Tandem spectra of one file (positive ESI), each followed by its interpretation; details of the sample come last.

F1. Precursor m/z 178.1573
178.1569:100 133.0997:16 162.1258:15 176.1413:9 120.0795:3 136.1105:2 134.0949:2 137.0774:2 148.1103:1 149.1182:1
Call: Fragments: 162.1258 C11H16N+, 133.0997 C10H13+, 120.0795 C8H10N+. Ion C12H20N+, likely [M+H]+ of C12H19N; structure open. Elutes at 4.5 min.
Chance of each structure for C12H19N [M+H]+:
  2,6-Diisopropylaniline, CC(C)c1cccc(C(C)C)c1N 0.31
  other 0.69

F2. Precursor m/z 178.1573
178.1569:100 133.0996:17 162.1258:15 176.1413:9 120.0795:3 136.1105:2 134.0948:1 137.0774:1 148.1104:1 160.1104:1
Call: Fragment formulas: 162.1258 C11H16N+, 148.1104 C10H14N+, 136.1105 C9H14N+, 134.0948 C9H12N+, 133.0996 C10H13+, 120.0795 C8H10N+. Ion C12H20N+, likely [M+H]+ of C12H19N; structure open. Elutes at 2.4 min.
Chance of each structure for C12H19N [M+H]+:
  2,6-Diisopropylaniline, CC(C)c1cccc(C(C)C)c1N 0.31
  other 0.69

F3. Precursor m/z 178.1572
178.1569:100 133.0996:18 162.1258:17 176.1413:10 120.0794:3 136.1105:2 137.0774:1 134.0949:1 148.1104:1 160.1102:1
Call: Main product ions: 162.1258 C11H16N+, 133.0996 C10H13+. Ion C12H20N+, likely [M+H]+ of C12H19N; structure open. Likely class: Benzene and substituted derivatives. Elutes at 3.3 min.
Chance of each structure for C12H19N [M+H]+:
  2,6-Diisopropylaniline, CC(C)c1cccc(C(C)C)c1N 0.31
  other 0.69

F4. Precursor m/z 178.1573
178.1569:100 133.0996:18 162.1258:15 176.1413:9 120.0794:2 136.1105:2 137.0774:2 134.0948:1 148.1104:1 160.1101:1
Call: Main product ions: 162.1258 C11H16N+, 148.1104 C10H14N+, 136.1105 C9H14N+, 134.0948 C9H12N+, 133.0996 C10H13+, 120.0794 C8H10N+. Ion C12H20N+, likely [M+H]+ of C12H19N; structure open. Likely class: Benzene and substituted derivatives. Elutes at 3.1 min.
Chance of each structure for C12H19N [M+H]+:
  2,6-Diisopropylaniline, CC(C)c1cccc(C(C)C)c1N 0.31
  other 0.69

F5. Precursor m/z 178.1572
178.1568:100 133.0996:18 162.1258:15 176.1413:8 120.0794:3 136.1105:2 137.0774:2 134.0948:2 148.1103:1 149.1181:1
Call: Assigned ions: 162.1258 C11H16N+, 148.1103 C10H14N+, 136.1105 C9H14N+, 134.0948 C9H12N+, 133.0996 C10H13+, 120.0794 C8H10N+. Ion C12H20N+, likely [M+H]+ of C12H19N; structure open. Elutes at 5.5 min.
Chance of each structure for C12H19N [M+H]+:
  2,6-Diisopropylaniline, CC(C)c1cccc(C(C)C)c1N 0.31
  other 0.69

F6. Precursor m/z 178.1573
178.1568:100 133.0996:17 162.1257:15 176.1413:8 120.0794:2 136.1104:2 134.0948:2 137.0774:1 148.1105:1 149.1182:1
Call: Fragments: 162.1257 C11H16N+, 133.0996 C10H13+. Ion C12H20N+, likely [M+H]+ of C12H19N; structure open. Likely class: Benzene and substituted derivatives. Elutes at 4.4 min.
Chance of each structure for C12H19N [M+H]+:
  2,6-Diisopropylaniline, CC(C)c1cccc(C(C)C)c1N 0.31
  other 0.69

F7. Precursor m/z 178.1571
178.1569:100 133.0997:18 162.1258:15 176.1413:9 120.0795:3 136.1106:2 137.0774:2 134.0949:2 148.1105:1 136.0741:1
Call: Fragment formulas: 162.1258 C11H16N+, 136.1106 C9H14N+, 133.0997 C10H13+, 120.0795 C8H10N+. Ion C12H20N+, likely [M+H]+ of C12H19N; structure open. Likely class: Benzene and substituted derivatives. Elutes at 5.6 min.
Chance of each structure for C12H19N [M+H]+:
  2,6-Diisopropylaniline, CC(C)c1cccc(C(C)C)c1N 0.31
  other 0.69

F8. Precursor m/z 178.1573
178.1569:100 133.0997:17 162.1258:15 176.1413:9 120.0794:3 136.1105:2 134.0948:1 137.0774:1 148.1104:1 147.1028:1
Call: Ion C12H20N+, likely [M+H]+ of C12H19N; structure open. Elutes at 3.4 min.
Chance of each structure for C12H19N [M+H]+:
  2,6-Diisopropylaniline, CC(C)c1cccc(C(C)C)c1N 0.31
  other 0.69

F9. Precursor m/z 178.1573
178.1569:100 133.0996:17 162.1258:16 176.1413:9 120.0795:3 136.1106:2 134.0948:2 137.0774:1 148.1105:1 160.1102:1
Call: Fragments: 162.1258 C11H16N+, 133.0996 C10H13+. Ion C12H20N+, likely [M+H]+ of C12H19N; structure open. Elutes at 2.5 min.
Chance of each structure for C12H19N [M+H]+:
  2,6-Diisopropylaniline, CC(C)c1cccc(C(C)C)c1N 0.31
  other 0.69

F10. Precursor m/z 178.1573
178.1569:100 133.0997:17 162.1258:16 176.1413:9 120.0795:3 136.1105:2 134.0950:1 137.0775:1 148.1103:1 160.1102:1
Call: Peaks explained: 162.1258 C11H16N+, 148.1103 C10H14N+, 136.1105 C9H14N+, 134.0950 C9H12N+, 133.0997 C10H13+, 120.0795 C8H10N+. Ion C12H20N+, likely [M+H]+ of C12H19N; structure open. Likely class: Benzene and substituted derivatives. Elutes at 2.3 min.
Chance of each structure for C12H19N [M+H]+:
  2,6-Diisopropylaniline, CC(C)c1cccc(C(C)C)c1N 0.31
  other 0.69

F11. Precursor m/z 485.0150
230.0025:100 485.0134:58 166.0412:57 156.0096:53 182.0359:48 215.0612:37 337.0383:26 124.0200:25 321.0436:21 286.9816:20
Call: Unknown. Elutes at 4.3 min.

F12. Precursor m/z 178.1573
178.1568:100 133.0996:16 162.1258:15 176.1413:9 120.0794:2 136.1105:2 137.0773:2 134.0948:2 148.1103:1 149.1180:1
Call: Assigned ions: 162.1258 C11H16N+, 133.0996 C10H13+, 120.0794 C8H10N+. Ion C12H20N+, likely [M+H]+ of C12H19N; structure open. Elutes at 3.9 min.
Chance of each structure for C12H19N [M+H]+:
  2,6-Diisopropylaniline, CC(C)c1cccc(C(C)C)c1N 0.31
  other 0.69

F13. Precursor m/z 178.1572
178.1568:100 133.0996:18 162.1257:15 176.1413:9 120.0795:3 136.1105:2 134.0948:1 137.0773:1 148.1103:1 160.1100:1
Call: Assigned ions: 162.1257 C11H16N+, 133.0996 C10H13+. Ion C12H20N+, likely [M+H]+ of C12H19N; structure open. Elutes at 3.2 min.
Chance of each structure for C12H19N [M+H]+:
  2,6-Diisopropylaniline, CC(C)c1cccc(C(C)C)c1N 0.31
  other 0.69

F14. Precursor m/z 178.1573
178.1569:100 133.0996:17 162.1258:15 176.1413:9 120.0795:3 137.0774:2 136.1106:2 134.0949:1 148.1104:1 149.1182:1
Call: Main product ions: 162.1258 C11H16N+, 133.0996 C10H13+, 120.0795 C8H10N+. Ion C12H20N+, likely [M+H]+ of C12H19N; structure open. Elutes at 5.4 min.
Chance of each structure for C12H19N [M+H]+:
  2,6-Diisopropylaniline, CC(C)c1cccc(C(C)C)c1N 0.31
  other 0.69

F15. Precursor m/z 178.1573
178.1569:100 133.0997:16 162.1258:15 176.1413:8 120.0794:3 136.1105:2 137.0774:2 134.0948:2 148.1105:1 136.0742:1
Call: Peaks explained: 162.1258 C11H16N+, 136.1105 C9H14N+, 133.0997 C10H13+, 120.0794 C8H10N+. Ion C12H20N+, likely [M+H]+ of C12H19N; structure open. Elutes at 5.2 min.
Chance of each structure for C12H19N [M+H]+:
  2,6-Diisopropylaniline, CC(C)c1cccc(C(C)C)c1N 0.31
  other 0.69

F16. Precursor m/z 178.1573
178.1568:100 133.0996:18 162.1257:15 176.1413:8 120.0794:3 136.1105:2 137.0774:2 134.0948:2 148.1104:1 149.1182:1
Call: Ion C12H20N+, likely [M+H]+ of C12H19N; structure open. Elutes at 4.2 min.
Chance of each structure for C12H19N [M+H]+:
  2,6-Diisopropylaniline, CC(C)c1cccc(C(C)C)c1N 0.31
  other 0.69

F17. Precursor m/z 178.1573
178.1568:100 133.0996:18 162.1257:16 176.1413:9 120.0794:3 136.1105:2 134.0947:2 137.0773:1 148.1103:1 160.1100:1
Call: Assigned ions: 162.1257 C11H16N+, 133.0996 C10H13+, 120.0794 C8H10N+. Ion C12H20N+, likely [M+H]+ of C12H19N; structure open. Likely class: Benzene and substituted derivatives. Elutes at 3.0 min.
Chance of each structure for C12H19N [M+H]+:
  2,6-Diisopropylaniline, CC(C)c1cccc(C(C)C)c1N 0.31
  other 0.69

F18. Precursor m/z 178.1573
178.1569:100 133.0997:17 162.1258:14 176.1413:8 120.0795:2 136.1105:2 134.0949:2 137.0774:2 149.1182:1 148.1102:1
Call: Fragments: 162.1258 C11H16N+, 136.1105 C9H14N+, 133.0997 C10H13+, 120.0795 C8H10N+. Ion C12H20N+, likely [M+H]+ of C12H19N; structure open. Elutes at 3.7 min.
Chance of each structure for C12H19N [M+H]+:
  2,6-Diisopropylaniline, CC(C)c1cccc(C(C)C)c1N 0.31
  other 0.69

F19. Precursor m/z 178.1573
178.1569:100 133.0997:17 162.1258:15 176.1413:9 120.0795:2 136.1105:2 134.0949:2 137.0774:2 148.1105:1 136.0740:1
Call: Main product ions: 162.1258 C11H16N+, 136.1105 C9H14N+, 133.0997 C10H13+, 120.0795 C8H10N+. Ion C12H20N+, likely [M+H]+ of C12H19N; structure open. Likely class: Benzene and substituted derivatives. Elutes at 4.7 min.
Chance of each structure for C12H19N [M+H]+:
  2,6-Diisopropylaniline, CC(C)c1cccc(C(C)C)c1N 0.31
  other 0.69

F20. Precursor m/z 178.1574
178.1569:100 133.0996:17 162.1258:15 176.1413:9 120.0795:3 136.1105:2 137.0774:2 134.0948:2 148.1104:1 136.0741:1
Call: Peaks explained: 162.1258 C11H16N+, 133.0996 C10H13+, 120.0795 C8H10N+. Ion C12H20N+, likely [M+H]+ of C12H19N; structure open. Likely class: Benzene and substituted derivatives. Elutes at 5.0 min.
Chance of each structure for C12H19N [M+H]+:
  2,6-Diisopropylaniline, CC(C)c1cccc(C(C)C)c1N 0.31
  other 0.69

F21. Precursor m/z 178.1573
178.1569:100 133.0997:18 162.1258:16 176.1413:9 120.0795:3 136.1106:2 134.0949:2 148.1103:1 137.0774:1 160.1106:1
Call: Ion C12H20N+, likely [M+H]+ of C12H19N; structure open. Elutes at 2.1 min.
Chance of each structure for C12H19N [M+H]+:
  2,6-Diisopropylaniline, CC(C)c1cccc(C(C)C)c1N 0.31
  other 0.69

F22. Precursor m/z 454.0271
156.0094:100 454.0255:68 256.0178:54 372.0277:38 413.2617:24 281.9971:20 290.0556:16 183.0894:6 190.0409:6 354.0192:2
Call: Unassigned. Elutes at 4.4 min.

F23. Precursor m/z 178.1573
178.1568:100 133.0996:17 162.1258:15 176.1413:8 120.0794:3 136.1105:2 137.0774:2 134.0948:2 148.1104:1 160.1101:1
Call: Main product ions: 162.1258 C11H16N+, 136.1105 C9H14N+, 133.0996 C10H13+, 120.0794 C8H10N+. Ion C12H20N+, likely [M+H]+ of C12H19N; structure open. Elutes at 4.9 min.
Chance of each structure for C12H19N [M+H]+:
  2,6-Diisopropylaniline, CC(C)c1cccc(C(C)C)c1N 0.31
  other 0.69

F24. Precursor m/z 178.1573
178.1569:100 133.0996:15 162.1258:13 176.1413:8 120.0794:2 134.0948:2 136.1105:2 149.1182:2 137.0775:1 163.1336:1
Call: Ion C12H20N+, likely [M+H]+ of C12H19N; structure open. Elutes at 3.6 min.
Chance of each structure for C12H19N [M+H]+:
  2,6-Diisopropylaniline, CC(C)c1cccc(C(C)C)c1N 0.31
  other 0.69

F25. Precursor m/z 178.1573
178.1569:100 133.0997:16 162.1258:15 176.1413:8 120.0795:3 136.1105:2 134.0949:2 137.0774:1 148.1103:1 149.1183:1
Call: Peaks explained: 162.1258 C11H16N+, 136.1105 C9H14N+, 133.0997 C10H13+, 120.0795 C8H10N+. Ion C12H20N+, likely [M+H]+ of C12H19N; structure open. Likely class: Benzene and substituted derivatives. Elutes at 3.8 min.
Chance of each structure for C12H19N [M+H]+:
  2,6-Diisopropylaniline, CC(C)c1cccc(C(C)C)c1N 0.31
  other 0.69

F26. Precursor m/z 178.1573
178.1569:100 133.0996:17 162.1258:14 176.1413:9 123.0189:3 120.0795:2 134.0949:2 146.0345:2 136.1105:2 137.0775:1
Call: Main product ions: 162.1258 C11H16N+, 133.0996 C10H13+, 120.0795 C8H10N+. Ion C12H20N+, likely [M+H]+ of C12H19N; structure open. Elutes at 3.5 min.
Chance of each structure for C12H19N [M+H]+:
  2,6-Diisopropylaniline, CC(C)c1cccc(C(C)C)c1N 0.30
  other 0.70

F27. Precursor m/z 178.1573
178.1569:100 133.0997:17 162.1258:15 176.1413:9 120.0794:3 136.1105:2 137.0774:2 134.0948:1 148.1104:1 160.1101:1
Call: Assigned ions: 162.1258 C11H16N+, 148.1104 C10H14N+, 136.1105 C9H14N+, 134.0948 C9H12N+, 133.0997 C10H13+, 120.0794 C8H10N+. Ion C12H20N+, likely [M+H]+ of C12H19N; structure open. Elutes at 4.6 min.
Chance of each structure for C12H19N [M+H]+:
  2,6-Diisopropylaniline, CC(C)c1cccc(C(C)C)c1N 0.31
  other 0.69

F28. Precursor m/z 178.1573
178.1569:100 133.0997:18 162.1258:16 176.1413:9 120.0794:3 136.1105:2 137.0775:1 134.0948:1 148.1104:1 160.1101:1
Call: Peaks explained: 162.1258 C11H16N+, 148.1104 C10H14N+, 136.1105 C9H14N+, 134.0948 C9H12N+, 133.0997 C10H13+, 120.0794 C8H10N+. Ion C12H20N+, likely [M+H]+ of C12H19N; structure open. Elutes at 2.1 min.
Chance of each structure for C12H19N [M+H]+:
  2,6-Diisopropylaniline, CC(C)c1cccc(C(C)C)c1N 0.31
  other 0.69

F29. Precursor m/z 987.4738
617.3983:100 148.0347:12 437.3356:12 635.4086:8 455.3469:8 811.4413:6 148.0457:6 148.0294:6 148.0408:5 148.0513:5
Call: Unknown. Elutes at 4.3 min.

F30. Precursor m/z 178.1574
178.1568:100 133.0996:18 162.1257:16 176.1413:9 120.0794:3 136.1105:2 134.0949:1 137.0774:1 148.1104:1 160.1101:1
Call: Peaks explained: 162.1257 C11H16N+, 133.0996 C10H13+, 120.0794 C8H10N+. Ion C12H20N+, likely [M+H]+ of C12H19N; structure open. Elutes at 2.7 min.
Chance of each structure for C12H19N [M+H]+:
  2,6-Diisopropylaniline, CC(C)c1cccc(C(C)C)c1N 0.31
  other 0.69

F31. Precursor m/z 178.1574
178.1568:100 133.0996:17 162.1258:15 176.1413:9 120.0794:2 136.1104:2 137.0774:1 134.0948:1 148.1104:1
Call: Fragment formulas: 162.1258 C11H16N+, 133.0996 C10H13+. Ion C12H20N+, likely [M+H]+ of C12H19N; structure open. Elutes at 2.8 min.
Chance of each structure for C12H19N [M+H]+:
  2,6-Diisopropylaniline, CC(C)c1cccc(C(C)C)c1N 0.31
  other 0.69

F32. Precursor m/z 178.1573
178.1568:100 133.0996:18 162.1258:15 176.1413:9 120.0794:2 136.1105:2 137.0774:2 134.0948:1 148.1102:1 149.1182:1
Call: Main product ions: 162.1258 C11H16N+, 148.1102 C10H14N+, 136.1105 C9H14N+, 134.0948 C9H12N+, 133.0996 C10H13+, 120.0794 C8H10N+. Ion C12H20N+, likely [M+H]+ of C12H19N; structure open. Likely class: Benzene and substituted derivatives. Elutes at 4.3 min.
Chance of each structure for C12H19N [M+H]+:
  2,6-Diisopropylaniline, CC(C)c1cccc(C(C)C)c1N 0.31
  other 0.69

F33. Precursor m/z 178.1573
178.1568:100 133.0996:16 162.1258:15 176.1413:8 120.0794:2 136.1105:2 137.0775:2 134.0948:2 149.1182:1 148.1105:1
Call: Main product ions: 162.1258 C11H16N+, 133.0996 C10H13+. Ion C12H20N+, likely [M+H]+ of C12H19N; structure open. Elutes at 4.1 min.
Chance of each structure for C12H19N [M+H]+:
  2,6-Diisopropylaniline, CC(C)c1cccc(C(C)C)c1N 0.31
  other 0.69

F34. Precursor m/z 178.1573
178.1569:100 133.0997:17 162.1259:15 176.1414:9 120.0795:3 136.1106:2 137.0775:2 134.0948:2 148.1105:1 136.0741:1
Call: Peaks explained: 162.1259 C11H16N+, 136.1106 C9H14N+, 133.0997 C10H13+, 120.0795 C8H10N+. Ion C12H20N+, likely [M+H]+ of C12H19N; structure open. Elutes at 4.8 min.
Chance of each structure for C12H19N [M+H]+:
  2,6-Diisopropylaniline, CC(C)c1cccc(C(C)C)c1N 0.31
  other 0.69

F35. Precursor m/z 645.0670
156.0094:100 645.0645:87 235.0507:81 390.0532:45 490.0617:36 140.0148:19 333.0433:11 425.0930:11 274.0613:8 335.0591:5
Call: Unassigned. Elutes at 4.7 min.

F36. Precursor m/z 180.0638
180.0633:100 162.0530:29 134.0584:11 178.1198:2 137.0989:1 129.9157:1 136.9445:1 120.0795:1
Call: Fragments: 162.0530 C9H8NO2+, 134.0584 C8H8NO+. Ion C9H10NO3+, likely [M+H]+ of C9H9NO3; structure open. Elutes at 2.8 min.
Chance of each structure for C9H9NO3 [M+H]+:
  O=C(O)CCC(=O)c1cccnc1 0.41
  Adrenochrome, CN1CC(O)C2=CC(=O)C(=O)C=C21 0.10
  other 0.49

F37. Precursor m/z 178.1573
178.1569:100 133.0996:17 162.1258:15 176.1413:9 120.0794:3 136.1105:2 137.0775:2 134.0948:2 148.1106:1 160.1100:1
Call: Fragment formulas: 162.1258 C11H16N+, 148.1106 C10H14N+, 136.1105 C9H14N+, 134.0948 C9H12N+, 133.0996 C10H13+, 120.0794 C8H10N+. Ion C12H20N+, likely [M+H]+ of C12H19N; structure open. Elutes at 5.3 min.
Chance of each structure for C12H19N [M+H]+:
  2,6-Diisopropylaniline, CC(C)c1cccc(C(C)C)c1N 0.31
  other 0.69

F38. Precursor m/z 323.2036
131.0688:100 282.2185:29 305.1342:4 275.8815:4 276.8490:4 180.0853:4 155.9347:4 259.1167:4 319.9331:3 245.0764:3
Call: The ion is C15H31O7+. This ion alone may not settle the call. Elutes at 4.8 min.

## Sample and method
Acquired on: Orbitrap Fusion
Preparation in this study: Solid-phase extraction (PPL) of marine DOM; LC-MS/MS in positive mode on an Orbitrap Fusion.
Method: positive mode MS2, Orbitrap Fusion
Run type: pooled QC
Study: DOM Interlab-LCMS 2021 - lab20
